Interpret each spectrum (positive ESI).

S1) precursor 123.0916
# major (above 40% of base peak)
123.0916 [C7H11N2+ (precursor)]
# minor (below 10%)
82.0651 [C5H8N+ (C2H3N lost)], 83.0604 [C4H7N2+ (C3H4 lost)], 88.0232
Result: Composition C7H11N2+; not identified further. It comes off at 8.2 min.

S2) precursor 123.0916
# major (above 40% of base peak)
123.0916 [C7H11N2+ (precursor)]
# minor (below 10%)
82.0651 [C5H8N+ (C2H3N lost)], 83.0604 [C4H7N2+ (C3H4 lost)]
Result: Composition C7H11N2+; not identified further. It comes off at 8.2 min.

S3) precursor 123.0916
# major (above 40% of base peak)
123.0916 [C7H11N2+ (precursor)]
# minor (below 10%)
82.0651 [C5H8N+ (C2H3N lost)], 83.0601 [C4H7N2+ (C3H4 lost)], 88.0231
Result: Composition C7H11N2+; not identified further. It comes off at 8.3 min.

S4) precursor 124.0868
# major (above 40% of base peak)
124.0869 [C6H10N3+ (precursor)]
# minor (below 10%)
82.0651 [C5H8N+ (CH2N2 lost)], 83.0604 [C4H7N2+ (C2H3N lost)], 107.0604 [C6H7N2+ (NH3 lost)]
Result: Composition C6H10N3+; not identified further. It comes off at 11.9 min.

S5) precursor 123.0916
# major (above 40% of base peak)
123.0916 [C7H11N2+ (precursor)]
# minor (below 10%)
79.0178, 82.0652 [C5H8N+ (C2H3N lost)], 88.0230
Result: Composition C7H11N2+; not identified further. It comes off at 12.0 min.

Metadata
Instrument: Q Exactive
Run details: method: LC-MS/MS, Q Exactive, DDA; run type: blank
Data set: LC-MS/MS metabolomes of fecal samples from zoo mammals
